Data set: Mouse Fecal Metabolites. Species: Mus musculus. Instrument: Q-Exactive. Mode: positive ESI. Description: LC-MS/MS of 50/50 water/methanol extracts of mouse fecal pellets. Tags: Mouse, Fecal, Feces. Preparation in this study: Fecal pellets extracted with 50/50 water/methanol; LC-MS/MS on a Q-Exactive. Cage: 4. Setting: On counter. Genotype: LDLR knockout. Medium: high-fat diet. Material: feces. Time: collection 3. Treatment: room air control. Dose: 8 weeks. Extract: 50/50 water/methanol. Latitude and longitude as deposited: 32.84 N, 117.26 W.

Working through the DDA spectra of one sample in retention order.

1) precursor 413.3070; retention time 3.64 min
81.0700(41%) "C6H9+"
95.0855(100%) "C7H11+"
107.0856(27%) "C8H11+"
109.1013(29%) "C8H13+"
121.1014(26%) "C9H13+"
135.1170(22%) "C10H15+"
141.0912(62%) "C8H13O2+"
145.1014(28%) "C11H13+"
147.1170(33%) "C11H15+"
149.0963(40%) "C10H13O+"
159.1171(37%) "C12H15+"
161.1324(23%) "C12H17+"
211.1484(35%) "C16H19+"
253.1946(51%) "C19H25+ (C8H16O3 lost)"
271.2050(34%) "C19H27O+ (C8H14O2 lost)"
395.2947(68%) "C27H39O2+ (H2O lost)"
396.2984(24%)
413.3082(39%) "C27H41O3+ precursor"
Call: Composition C27H41O3+; not identified further. Class: Steroids and steroid derivatives. Estimated probability 1.00.

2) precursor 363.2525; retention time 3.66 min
81.0700(22%) "C6H9+"
91.0541(22%) "C7H7+"
95.0855(23%) "C7H11+"
105.0699(28%) "C8H9+"
133.1014(25%) "C10H13+"
145.1014(21%) "C11H13+"
159.1168(51%) "C12H15+"
253.1949(53%) "C19H25+ (C3H10O4 lost)"
271.2094(33%)
273.1845(26%) "C18H25O2+ (C4H10O2 lost)"
299.2362(23%) "C21H31O+ (CH2O2 + H2O lost)"
301.1799(25%) "C19H25O3+ (C3H10O lost)"
309.2206(22%) "C22H29O+ (3 H2O lost)"
319.1902(47%) "C19H27O4+ (C3H8 lost)"
327.2313(100%) "C22H31O2+ (2 H2O lost)"
328.2346(28%)
345.2421(63%) "C22H33O3+ (H2O lost)"
346.2517(21%)
Call: Composition C22H35O4+; not identified further. Class: Steroids and steroid derivatives. Estimated probability 1.00.

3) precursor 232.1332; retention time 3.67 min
134.0602(4%) "C8H8NO+ (C6H10O lost)"
176.1071(11%) "C11H14NO+ (C3H4O lost)"
189.1149(6%)
204.1385(100%) "C13H18NO+ (CO lost)"
205.1418(17%)
232.1331(12%) "C14H18NO2+ precursor"
Call: Composition C14H18NO2+; not identified further. Estimated probability 1.00.

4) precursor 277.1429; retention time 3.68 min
93.0699(15%) "C7H9+ (C9H12O4 lost)"
95.0855(12%) "C7H11+ (C9H10O4 lost)"
121.1013(13%) "C9H13+ (C7H8O4 lost)"
123.0805(16%) "C8H11O+ (C8H10O3 lost)"
139.0756(11%) "C8H11O2+ (C8H10O2 lost)"
151.0757(12%) "C9H11O2+ (C7H10O2 lost)"
165.0911(35%) "C10H13O2+ (C6H8O2 lost)"
189.0912(28%) "C12H13O2+ (C4H8O2 lost)"
203.1072(18%) "C13H15O2+ (C3H6O2 lost)"
213.1279(13%) "C15H17O+ (CH2O2 + H2O lost)"
215.1067(21%) "C14H15O2+ (C2H6O2 lost)"
217.1219(21%) "C14H17O2+ (C2H4O2 lost)"
231.1379(100%) "C15H19O2+ (CH2O2 lost)"
231.1777(17%)
232.1414(23%)
241.1221(35%) "C16H17O2+ (2 H2O lost)"
259.1325(79%) "C16H19O3+ (H2O lost)"
260.1363(17%)
Call: Composition C16H21O4+; not identified further. Estimated probability 0.99.
Structure candidates, most likely first: 0.17 CC1=C(C)C(=O)C(CCC2(C)CCC(=O)O2)=C(C)C1=O as [M+H]+; 0.11 Tocopheronic acid, CC1=C(C)C(=O)C(CCC(C)(O)CCC(=O)O)=C(C)C1=O as [M+H-H2O]+; 0.09 CC(=CCC1=C(C)C(=O)C(C)=C(C)C1=O)CCC(=O)O as [M+H]+; 0.63 something else

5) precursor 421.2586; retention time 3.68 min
81.0700(26%) "C6H9+"
95.0855(31%) "C7H11+"
107.0855(26%) "C8H11+"
145.1014(32%) "C11H13+"
159.1169(24%) "C12H15+"
197.1331(32%) "C15H17+"
209.1328(25%) "C16H17+"
321.2206(33%) "C23H29O+ (CH8O5 lost)"
323.2361(32%) "C23H31O+ (CH6O5 lost)"
341.2472(29%) "C23H33O2+ (CH4O4 lost)"
349.2159(33%) "C24H29O2+ (H8O4 lost)"
351.2318(80%)
367.2267(42%) "C24H31O3+ (3 H2O lost)"
369.2426(99%)
385.2371(100%) "C24H33O4+ (2 H2O lost)"
386.2477(26%)
387.2531(96%)
405.2643(55%)
Call: Composition C24H37O6+; not identified further. Class: Steroids and steroid derivatives. Estimated probability 1.00.

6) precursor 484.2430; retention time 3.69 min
152.0706(11%) "C8H10NO2+"
166.0862(13%) "C9H12NO2+"
180.1020(24%) "C10H14NO2+"
194.0815(7%) "C10H12NO3+"
271.1435(6%) "C16H19N2O2+"
303.1696(9%) "C17H23N2O3+ (C9H11NO3 lost)"
331.1646(24%) "C18H23N2O4+ (C8H11NO2 lost)"
332.1674(6%)
359.1601(100%) "C19H23N2O5+ (C7H11NO lost)"
360.1634(26%)
Call: Composition C26H34N3O6+; not identified further. Class: Tetrapyrroles and derivatives. Possibly formed in the source. Estimated probability 0.97.

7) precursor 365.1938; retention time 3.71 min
95.0856(50%) "C7H11+"
107.0855(59%) "C8H11+"
109.1016(33%) "C8H13+"
121.1014(50%) "C9H13+"
126.0221(48%)
131.0493(90%) "C9H7O+"
159.1168(33%) "C12H15+"
167.1070(88%) "C10H15O2+ (C10H14O4 lost)"
255.1747(33%) "C18H23O+ (C2H6O5 lost)"
267.1742(60%) "C19H23O+ (CH6O5 lost)"
273.1848(55%) "C18H25O2+ (C2H4O4 lost)"
283.1685(47%) "C19H23O2+ (CH6O4 lost)"
285.1843(65%) "C19H25O2+ (CH4O4 lost)"
301.1791(72%) "C19H25O3+ (CH2O2 + H2O lost)"
303.1959(45%) "C19H27O3+ (CH2O3 lost)"
319.1900(100%) "C19H27O4+ (CH2O2 lost)"
331.1906(48%)
365.1948(66%) "C20H29O6+ precursor"
Call: Composition C20H29O6+; not identified further. Estimated probability 0.99.

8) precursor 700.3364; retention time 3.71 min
124.0759(13%) "C7H10NO+"
134.0967(11%) "C9H12N+"
162.0914(6%) "C10H12NO+"
180.1020(100%) "C10H14NO2+"
181.1054(9%)
205.1336(8%) "C12H17N2O+"
243.1489(38%) "C15H19N2O+"
273.0900(10%)
285.0904(12%)
285.1591(40%)
286.1625(6%)
287.1054(38%)
303.1696(32%) "C17H23N2O3+"
304.1725(6%)
330.2175(6%) "C19H28N3O2+"
410.1745(64%)
411.1773(12%)
575.2522(8%) "C28H39N4O7S+ (C7H11NO lost)"
Call: C35H50N5O8S+; most likely C35H49N5O8S as [M+H]+. No structure assigned. Class: Tetrapyrroles and derivatives. Estimated probability 0.93.
Structure candidates for C35H49N5O8S [M+H]+, most likely first: 0.06 CCC1=C(C)C(Cc2[nH]c(Cc3[nH]c(CC4NC(=O)C(C)=C4CC)c(C)c3CCC(=O)O)c(CCC(=O)NCCS(=O)(=O)O)c2C)NC1=O (in silico); 0.05 CCC1=C(C)C(Cc2[nH]c(Cc3[nH]c(CC4NC(=O)C(C)=C4CC)c(C)c3CCC(=O)NCCS(=O)(=O)O)c(CCC(=O)O)c2C)NC1=O (in silico); 0.89 something else

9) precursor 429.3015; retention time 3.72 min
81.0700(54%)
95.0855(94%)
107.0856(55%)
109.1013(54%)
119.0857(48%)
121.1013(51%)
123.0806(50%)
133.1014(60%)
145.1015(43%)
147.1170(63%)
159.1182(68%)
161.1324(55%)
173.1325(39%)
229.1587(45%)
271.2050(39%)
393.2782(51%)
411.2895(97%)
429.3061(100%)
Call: No annotation.

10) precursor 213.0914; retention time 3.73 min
67.0550(5%) "C5H7+ (C9H6O2 lost)"
70.0661(5%)
81.0701(9%) "C6H9+ (C8H4O2 lost)"
83.0865(6%)
88.0758(11%)
91.0542(12%) "C7H7+ (C7H6O2 lost)"
95.0866(7%)
103.0541(9%) "C8H7+ (C6H6O2 lost)"
107.0492(40%) "C7H7O+ (C7H6O lost)"
115.0877(7%)
121.0300(5%)
135.0443(100%) "C8H7O2+ (C6H6 lost)"
136.0495(8%)
167.0879(10%)
203.0851(5%)
213.0912(76%) "C14H13O2+ precursor"
Call: Composition C14H13O2+; not identified further. Estimated probability 1.00.

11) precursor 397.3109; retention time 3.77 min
81.0700(21%) "C6H9+"
95.0855(20%) "C7H11+"
107.0492(15%) "C7H7O+"
107.0856(20%) "C8H11+"
109.1012(39%) "C8H13+"
121.1027(12%)
133.1015(13%) "C10H13+"
145.1014(19%) "C11H13+"
147.1170(12%) "C11H15+"
157.1011(12%) "C12H13+"
159.1170(22%) "C12H15+"
168.1019(37%)
173.1327(13%) "C13H17+"
253.1947(15%) "C19H25+ (C8H16O2 lost)"
271.2053(17%) "C19H27O+ (C8H14O lost)"
289.2154(14%) "C19H29O2+ (C8H12 lost)"
379.2994(30%) "C27H39O+ (H2O lost)"
397.3103(100%) "C27H41O2+ precursor"
Call: Composition C27H41O2+; not identified further. Estimated probability 1.00.

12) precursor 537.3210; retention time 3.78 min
60.0812(26%) "C3H10N+"
81.0699(14%) "C6H9+"
85.0285(100%) "C4H5O2+"
95.0855(17%) "C7H11+"
109.1012(13%) "C8H13+"
121.1014(14%) "C9H13+"
126.0221(84%) "C2H8NO3S+"
135.1171(11%) "C10H15+"
144.1019(22%) "C7H14NO2+"
149.1328(10%) "C11H17+"
159.1170(9%) "C12H15+"
287.2213(23%) "C16H31O4+"
358.2054(11%) "C18H32NO4S+ (C7H17NO4 lost)"
385.3120(10%) "C23H45O2S+ (C2H4N2O6 lost)"
411.3226(8%) "C23H43N2O4+ (C2H6O4S lost)"
412.3055(43%) "C23H42NO5+ (C2H7NO3S lost)"
413.3083(15%)
537.3207(85%) "C25H49N2O8S+ precursor"
Call: C25H49N2O8S+; most likely C25H48N2O8S as [M+H]+. No structure assigned. Class: Fatty Acyls. Estimated probability 0.96.
Structure candidates for C25H48N2O8S [M+H]+, most likely first: 0.21 C[N+](C)(C)CC(CC(=O)[O-])OC(=O)CCCCCCCCCCCCCCC(=O)NCCS(=O)(=O)O (in silico); 0.79 something else

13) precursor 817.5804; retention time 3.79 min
81.0707(6%) "C6H9+"
107.0868(5%) "C8H11+"
119.0869(5%)
121.1027(6%)
133.1030(6%)
135.1187(5%)
145.1034(5%)
159.1169(13%) "C12H15+"
161.1343(5%)
213.1637(9%) "C16H21+"
313.2203(6%)
319.2473(6%) "C17H35O5+"
337.2513(8%) "C24H33O+"
355.2628(100%) "C24H35O2+"
356.2664(30%)
357.2817(5%) "C24H37O2+"
373.2731(58%) "C24H37O3+"
374.2766(18%)
Call: Composition C48H81O10+; not identified further. Class: Steroids and steroid derivatives. Estimated probability 1.00.
Structure candidates for C24H40O5 [2M+H]+, most likely first: 0.30 cholic acid, CC(CCC(=O)O)C1CCC2C3C(O)CC4CC(O)CCC4(C)C3CC(O)C12C; 0.70 something else

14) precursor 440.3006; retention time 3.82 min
81.0700(15%) "C6H9+"
95.0855(20%) "C7H11+"
107.0856(15%) "C8H11+"
109.1011(15%) "C8H13+"
145.1012(14%) "C11H13+"
147.1169(14%) "C11H15+"
159.1165(14%) "C12H15+"
243.1375(21%)
333.2210(13%)
351.2315(58%) "C24H31O2+ (H11NO4 lost)"
352.2350(18%)
353.2467(23%)
369.2422(100%) "C24H33O3+ (H9NO3 lost)"
370.2451(33%)
371.2567(26%)
387.2530(71%) "C24H35O4+ (2 H2O + NH3 lost)"
388.2561(23%)
389.2677(15%)
Call: C24H42NO6+; most likely C24H38O6 as [M+NH4]+. No structure assigned. Estimated probability 0.98.
Structure candidates for C24H38O6 [M+NH4]+, most likely first: 0.08 CC(CCC(=O)O)C1CCC2C3C(=O)C(O)C4CC(O)CCC4(C)C3CC(O)C12C; 0.05 CC(CCC(=O)O)C1CCC2C3C(O)CC4CC(O)CCC4(C)C3C(O)C(=O)C12C; 0.87 something else

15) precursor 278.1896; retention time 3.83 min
58.0655(4%) "C3H8N+ dimethyliminium"
84.0808(9%) "C5H10N+ (C15H14 lost)"
91.0541(38%) "C7H7+ benzyl/tropylium"
92.0575(3%)
105.0699(32%) "C8H9+ (C12H15N lost)"
106.0731(3%)
117.0699(29%) "C9H9+ (C11H15N lost)"
118.0732(4%)
129.0698(3%) "C10H9+ (C10H15N lost)"
155.0854(8%) "C12H11+ (C8H13N lost)"
179.0853(3%) "C14H11+ (C6H13N lost)"
191.0855(15%) "C15H11+ (C5H13N lost)"
192.0895(3%)
205.1010(6%) "C16H13+ (piece *C=C1c2ccccc2CCc2ccccc21)"
218.1088(6%)
233.1322(42%) "C18H17+ (C2H7N lost)"
234.1356(10%)
278.1895(100%) "C20H24N+ precursor"
Call: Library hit: Amitriptyline; C20H23N; [M+H]+; c1cccc2c1C(=CCCN(C)C)c1ccccc1CC2. (Benzenoids > Dibenzocycloheptenes)

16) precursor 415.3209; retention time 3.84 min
81.0700(44%) "C6H9+"
93.0700(20%) "C7H9+"
95.0855(32%) "C7H11+"
107.0857(31%) "C8H11+"
109.1013(56%) "C8H13+"
119.0857(21%) "C9H11+"
121.1013(21%) "C9H13+"
133.1014(21%) "C10H13+"
135.1171(20%) "C10H15+"
145.1013(31%) "C11H13+"
147.1168(22%) "C11H15+"
159.1168(35%) "C12H15+"
173.1326(21%) "C13H17+"
253.1948(21%) "C19H25+ (C8H18O3 lost)"
379.2996(29%) "C27H39O+ (2 H2O lost)"
397.3107(100%) "C27H41O2+ (H2O lost)"
398.3142(38%)
415.3209(93%) "C27H43O3+ precursor"
Call: Composition C27H43O3+; not identified further. Estimated probability 1.00.

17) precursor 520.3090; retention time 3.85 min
81.0700(27%) "C6H9+"
95.0855(36%) "C7H11+"
97.1012(22%) "C7H13+"
107.0855(21%) "C8H11+"
109.1012(29%) "C8H13+"
121.1012(21%) "C9H13+"
126.0221(100%) "C2H8NO3S+"
145.1013(26%) "C11H13+"
147.1170(26%) "C11H15+"
159.1168(38%) "C12H15+"
161.1324(28%) "C12H17+"
173.1325(22%) "C13H17+"
211.1483(27%) "C16H19+"
253.1947(47%) "C19H25+"
269.1894(34%) "C19H25O+"
377.2840(45%) "C27H37O+ (C2H9NO4S lost)"
395.2950(38%)
502.2993(25%) "C29H44NO4S+ (H2O lost)"
Call: The ion is best explained as C29H46NO5S+.

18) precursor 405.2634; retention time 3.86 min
107.0854(16%) "C8H11+"
119.0856(21%) "C9H11+"
145.1012(16%) "C11H13+"
199.1483(18%) "C15H19+"
209.1325(51%) "C16H17+ (C8H20O5 lost)"
213.1638(30%) "C16H21+ (C8H16O5 lost)"
227.1428(32%) "C16H19O+ (C8H18O4 lost)"
229.1584(38%) "C16H21O+ (C8H16O4 lost)"
307.2048(15%) "C22H27O+ (C2H10O4 lost)"
323.2361(87%) "C23H31O+ (CH6O4 lost)"
324.2397(24%)
333.2205(28%) "C24H29O+ (H8O4 lost)"
341.2472(22%) "C23H33O2+ (CH2O2 + H2O lost)"
351.2314(94%) "C24H31O2+ (3 H2O lost)"
352.2348(30%)
369.2421(100%) "C24H33O3+ (2 H2O lost)"
370.2454(30%)
387.2524(29%) "C24H35O4+ (H2O lost)"
Call: Composition C24H37O5+; not identified further. Possibly formed in the source. Estimated probability 1.00.

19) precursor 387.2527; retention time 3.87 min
95.0854(29%) "C7H11+"
107.0855(34%) "C8H11+"
119.0856(28%) "C9H11+"
145.1012(36%) "C11H13+"
159.1167(31%) "C12H15+"
199.1483(43%) "C15H19+ (C9H16O4 lost)"
209.1325(86%) "C16H17+ (C8H18O4 lost)"
213.1638(55%) "C16H21+ (C8H14O4 lost)"
227.1429(56%) "C16H19O+ (C8H16O3 lost)"
229.1585(38%) "C16H21O+ (C8H14O3 lost)"
323.2362(100%) "C23H31O+ (CH2O2 + H2O lost)"
324.2396(28%)
333.2207(36%) "C24H29O+ (3 H2O lost)"
351.2315(85%) "C24H31O2+ (2 H2O lost)"
352.2349(28%)
353.2469(64%)
369.2421(72%) "C24H33O3+ (H2O lost)"
371.2576(41%)
Call: Composition C24H35O4+; not identified further. Class: Steroids and steroid derivatives. Possibly formed in the source. Estimated probability 1.00.

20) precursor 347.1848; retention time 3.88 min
81.0700(8%) "C6H9+"
107.0855(14%) "C8H11+"
109.1012(13%) "C8H13+"
133.0649(15%) "C9H9O+"
155.1067(10%) "C9H15O2+ (C11H12O3 lost)"
171.1165(8%) "C13H15+ (C7H12O5 lost)"
173.1170(29%) "C9H17O3+ (C11H10O2 lost)"
237.1636(26%) "C18H21+ (C2H6O5 lost)"
255.1739(50%) "C18H23O+ (C2H4O4 lost)"
256.1772(12%)
257.1896(28%) "C18H25O+ (C2H2O4 lost)"
277.2158(8%)
283.1686(12%) "C19H23O2+ (CH2O2 + H2O lost)"
285.1843(7%) "C19H25O2+ (CH2O3 lost)"
301.1790(100%) "C19H25O3+ (CH2O2 lost)"
302.1823(25%)
329.1741(14%) "C20H25O4+ (H2O lost)"
347.1851(11%) "C20H27O5+ precursor"
Call: C20H27O5+; most likely C20H26O5 as [M+H]+. No structure assigned. Estimated probability 0.94.

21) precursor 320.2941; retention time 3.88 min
58.0656(15%) "C3H8N+"
91.0542(46%) "C7H7+"
92.0574(4%)
228.2320(24%) "C14H30NO+ (C7H8 lost)"
229.2353(4%)
320.2943(100%) "C21H38NO+ precursor"
Call: C21H38NO+; most likely C21H38NO as [M]+. No structure assigned. Class: Benzene and substituted derivatives. Estimated probability 0.95.
Structure candidates for C21H38NO [M]+, most likely first: 0.48 benzyl-(12-hydroxydodecyl)-dimethylazanium, C[N+](C)(CCCCCCCCCCCCO)Cc1ccccc1; 0.12 benzyl-(2-hydroxydodecyl)-dimethylazanium, CCCCCCCCCCC(O)C[N+](C)(C)Cc1ccccc1; 0.10 benzyl-(11-hydroxydodecyl)-dimethylazanium, CC(O)CCCCCCCCCC[N+](C)(C)Cc1ccccc1; 0.30 something else

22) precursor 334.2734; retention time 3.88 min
58.0656(19%) "C3H8N+"
91.0542(59%) "C7H7+"
92.0575(5%)
242.2113(27%) "C14H28NO2+ (C7H8 lost)"
243.2144(5%)
334.2736(100%) "C21H36NO2+ precursor"
Call: C21H36NO2+; most likely C21H36NO2 as [M]+. No structure assigned. Class: Benzene and substituted derivatives. Estimated probability 0.94.
Structure candidates for C21H36NO2 [M]+, most likely first: 0.22 C[N+](C)(CCCCCCCCCCCC(=O)O)Cc1ccccc1 (in silico); 0.78 something else

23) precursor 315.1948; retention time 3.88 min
95.0855(9%) "C7H11+"
107.0856(7%) "C8H11+"
109.1013(7%) "C8H13+"
114.1278(8%)
145.1013(27%) "C11H13+ (C9H14O3 lost)"
149.0962(12%) "C10H13O+ (C10H14O2 lost)"
175.1122(7%) "C12H15O+ (C8H12O2 lost)"
191.1068(20%) "C12H15O2+ (C8H12O lost)"
195.1170(17%) "C15H15+ (C5H12O3 lost)"
209.1328(7%) "C16H17+ (C4H10O3 lost)"
251.1790(33%) "C19H23+ (CH2O2 + H2O lost)"
252.1826(9%)
253.1950(9%) "C19H25+ (CH2O3 lost)"
269.1894(53%) "C19H25O+ (CH2O2 lost)"
270.1929(13%)
271.2088(8%)
297.1888(22%)
315.1949(100%) "C20H27O3+ precursor"
Call: Composition C20H27O3+; not identified further. Class: Prenol lipids. Estimated probability 1.00.
Structure candidates, most likely first: 0.27 CC(C)(O)c1ccc2c(c1)C(O)CC1C(C)(C(=O)O)CCCC21C as [M+H-H2O]+; 0.04 15-Hydroxy-6-en-dehydroabietic acid, CC(C)(O)c1ccc2c(c1)C=CC1C(C)(C(=O)O)CCCC21C as [M+H]+; 0.03 CC(C)(O)c1ccc2c(c1)CCC1C(C)(C(=O)O)CCC(O)C21C as [M+H-H2O]+; 0.66 something else

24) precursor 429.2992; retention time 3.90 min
81.0700(14%)
93.0699(13%) "C7H9+"
95.0855(23%) "C7H11+"
105.0699(11%) "C8H9+"
107.0855(18%) "C8H11+"
109.1012(13%) "C8H13+"
119.0857(14%) "C9H11+"
121.1013(16%) "C9H13+"
133.1013(16%) "C10H13+"
145.1012(19%) "C11H13+"
147.1170(15%) "C11H15+"
157.1031(12%)
159.1166(24%) "C12H15+"
161.1324(12%) "C12H17+"
199.1483(14%) "C15H19+"
213.1640(19%) "C16H21+"
411.2895(13%) "C27H39O3+ (H2O lost)"
413.3050(100%)
Call: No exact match. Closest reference: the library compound, CC(CCCC(CO)C(=O)O)C1CCC2C3C(O)CC4CC(O)CCC4(C)C3CC(O)C12C ([M+H-2H2O]+ 431.3156), shifted by -2.0157 (-H2). Ion formula C27H41O4+. The link is tentative.

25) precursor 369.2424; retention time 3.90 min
95.0855(24%) "C7H11+"
107.0855(25%) "C8H11+"
133.1013(19%) "C10H13+"
145.1013(26%) "C11H13+"
159.1168(20%) "C12H15+"
199.1483(26%) "C15H19+ (C9H14O3 lost)"
209.1326(63%) "C16H17+ (C8H16O3 lost)"
213.1638(39%) "C16H21+ (C8H12O3 lost)"
227.1430(42%) "C16H19O+ (C8H14O2 lost)"
229.1586(38%) "C16H21O+ (C8H12O2 lost)"
307.2050(21%) "C22H27O+ (C2H6O2 lost)"
323.2363(92%) "C23H31O+ (CH2O2 lost)"
324.2396(24%)
333.2208(29%) "C24H29O+ (2 H2O lost)"
351.2316(96%) "C24H31O2+ (H2O lost)"
352.2349(31%)
353.2466(31%)
369.2422(100%) "C24H33O3+ precursor"
Call: Composition C24H33O3+; not identified further. Class: Steroids and steroid derivatives. Possibly formed in the source. Estimated probability 1.00.

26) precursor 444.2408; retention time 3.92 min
81.0701(13%) "C6H9+"
95.0855(20%) "C7H11+"
107.0856(13%) "C8H11+"
109.1012(38%) "C8H13+"
121.1013(53%) "C9H13+"
126.0221(79%) "C2H8NO3S+"
135.1169(24%) "C10H15+"
149.1326(30%) "C11H17+"
161.1323(12%) "C12H17+"
191.1432(18%) "C13H19O+"
255.2101(13%) "C19H27+ (C3H11NO6S lost)"
264.1260(29%) "C11H22NO4S+ (C11H16O2 lost)"
273.2206(24%) "C19H29O+ (C3H9NO5S lost)"
301.2152(22%) "C20H29O2+ (C2H9NO4S lost)"
316.1573(26%) "C15H26NO4S+ (C7H12O2 lost)"
398.2361(100%) "C21H36NO4S+ (CH2O2 lost)"
399.2392(31%)
426.2302(18%) "C22H36NO5S+ (H2O lost)"
Call: C22H38NO6S+; most likely C22H37NO6S as [M+H]+. No structure assigned. Class: Prenol lipids. Estimated probability 0.86.

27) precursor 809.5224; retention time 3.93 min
209.1325(21%) "C16H17+"
227.1433(12%) "C16H19O+"
229.1585(12%) "C16H21O+"
323.2365(35%) "C23H31O+"
333.2210(16%) "C24H29O+"
341.2476(16%) "C23H33O2+"
351.2317(57%) "C24H31O2+"
352.2350(18%)
353.2466(10%) "C24H33O2+"
355.2636(10%) "C24H35O2+"
367.2260(13%) "C24H31O3+"
369.2422(100%) "C24H33O3+"
370.2454(25%)
385.2368(10%) "C24H33O4+"
387.2529(83%) "C24H35O4+"
388.2562(18%)
405.2634(78%) "C24H37O5+"
406.2664(20%)
Call: Composition C48H73O10+; not identified further. Class: Steroids and steroid derivatives. Estimated probability 0.98.

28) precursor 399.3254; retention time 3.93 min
81.0700(43%) "C6H9+"
93.0699(17%) "C7H9+"
95.0855(26%) "C7H11+"
105.0699(17%) "C8H9+"
107.0855(25%) "C8H11+"
109.1012(50%) "C8H13+"
119.0856(16%) "C9H11+"
121.1013(21%) "C9H13+"
133.1014(19%) "C10H13+"
135.1170(16%) "C10H15+"
145.1013(36%) "C11H13+"
147.1169(21%) "C11H15+"
159.1168(35%) "C12H15+"
213.1638(25%) "C16H21+ (C11H22O2 lost)"
255.2103(16%) "C19H27+ (C8H16O2 lost)"
381.3151(100%) "C27H41O+ (H2O lost)"
382.3185(35%)
399.3260(37%) "C27H43O2+ precursor"
Call: Composition C27H43O2+; not identified further. Estimated probability 1.00.

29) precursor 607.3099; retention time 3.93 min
148.0758(25%) "C9H10NO+"
166.0863(100%) "C9H12NO2+"
167.0897(9%)
168.1019(14%) "C9H14NO2+"
180.1019(15%) "C10H14NO2+"
273.1591(6%) "C16H21N2O2+"
291.1696(24%) "C16H23N2O3+"
293.1850(7%) "C16H25N2O3+"
303.1691(5%) "C17H23N2O3+"
Call: Composition C33H43N4O7+; not identified further. Estimated probability 0.97.
